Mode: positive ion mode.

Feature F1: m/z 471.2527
71.0859 / 9 "C5H11+"
81.0701 / 14 "C6H9+"
93.0701 / 10 "C7H9+"
95.0857 / 12 "C7H11+"
116.0166 / 11 "C4H6NOS+"
151.1121 / 10 "C10H15O+"
166.1230 / 33 "C10H16NO+"
177.0331 / 16
183.0842 / 82 "C10H15OS+"
293.2115 / 18 "C18H29O3+"
307.1728 / 22 "C18H27O2S+"
325.1836 / 54 "C18H29O3S+"
332.2043 / 8 "C20H30NOS+"
350.2156 / 45 "C20H32NO2S+"
368.2262 / 21 "C20H34NO3S+"
407.2369 / 9 "C22H35N2O3S+ loss of CH2O2 + H2O"
453.2426 / 47 "C23H37N2O5S+ loss of H2O"
471.2537 / 100 "precursor"
Interpretation: Ion formula C23H39N2O6S+; adduct and structure open. Estimated probability 0.94. It comes off at 775 s.

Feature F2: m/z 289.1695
93.0573 / 2
106.0653 / 3 "C7H8N+ (*Nc1ccccc1C)"
182.0974 / 4 "C13H12N+ (*c1ccc(Nc2ccccc2C)cc1)"
183.1046 / 7
197.1075 / 16 "C13H13N2+ (*Nc1ccc(Nc2ccccc2C)cc1)"
198.1154 / 100 "C13H14N2+•"
289.1688 / 89 "precursor"
Interpretation: [M+H]+ of DTPD (C20H20N2); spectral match. Cc1ccccc1Nc1ccc(Nc2ccccc2C)cc1 Isomers are not excluded. It comes off at 777 s.

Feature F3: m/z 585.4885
79.0546 / 9 "C6H7+"
81.0702 / 31 "C6H9+"
83.0858 / 9 "C6H11+"
93.0700 / 11 "C7H9+"
95.0856 / 24 "C7H11+"
105.0700 / 16 "C8H9+"
107.0859 / 9 "C8H11+"
109.1013 / 11 "C8H13+"
119.0857 / 21 "C9H11+"
121.1014 / 9 "C9H13+"
131.0856 / 13 "C10H11+"
145.1015 / 19 "C11H13+"
161.1327 / 10 "C12H17+"
175.1486 / 9 "C13H19+"
187.1488 / 9 "C14H19+"
521.4368 / 19 "C36H57O2+ loss of C2H8O2"
553.4620 / 20 "C37H61O3+ loss of CH4O"
585.4888 / 100 "precursor"
Interpretation: Ion formula C38H65O4+; adduct and structure open. Estimated probability 0.96. It comes off at 797 s.

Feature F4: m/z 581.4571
79.0546 / 29 "C6H7+"
81.0702 / 70 "C6H9+"
93.0702 / 33 "C7H9+"
95.0858 / 66 "C7H11+"
105.0703 / 25 "C8H9+"
107.0857 / 44 "C8H11+"
109.1014 / 28 "C8H13+"
119.0858 / 30 "C9H11+"
121.1014 / 29 "C9H13+"
131.0860 / 33 "C10H11+"
133.1016 / 22 "C10H13+"
145.1017 / 27 "C11H13+"
147.1170 / 29 "C11H15+"
159.1176 / 33 "C12H15+"
171.1171 / 27 "C13H15+"
261.2214 / 29 "C18H29O+"
353.2690 / 24
581.4591 / 100 "precursor"
Interpretation: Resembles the [M+H-H2O]+ spectrum of DG 36:6 (m/z 595.4721); the precursor differs by -CH2. Ion formula C38H61O4+. The scaffold is a hypothesis. It comes off at 771 s.

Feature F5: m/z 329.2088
81.0702 / 17 "C6H9+"
83.0858 / 11 "C6H11+"
93.0700 / 11 "C7H9+"
95.0857 / 14 "C7H11+"
96.9954 / 10
97.0649 / 7 "C6H9O+"
97.1014 / 8 "C7H13+"
107.0856 / 11 "C8H11+"
109.1013 / 8 "C8H13+"
121.1014 / 23 "C9H13+"
135.1169 / 17 "C10H15+"
149.1329 / 11 "C11H17+"
219.2112 / 27 "C16H27+"
237.2218 / 15 "C16H29O+ loss of C3HNaO2"
255.1201 / 10
311.2583 / 9
312.0706 / 9
329.2089 / 100 "precursor"
Interpretation: Ion formula C19H30NaO3+; adduct and structure open. This ion alone may not settle the call. Estimated probability 0.95. It comes off at 794 s.

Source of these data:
Source: Solanum lycopersicum
Mass spectrometer: Q Exactive
Extract: methanol-water (1:1)
Material: Endocarp
Method: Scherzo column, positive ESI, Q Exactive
Data set: Tomato Endophyte Positive Mode
Repository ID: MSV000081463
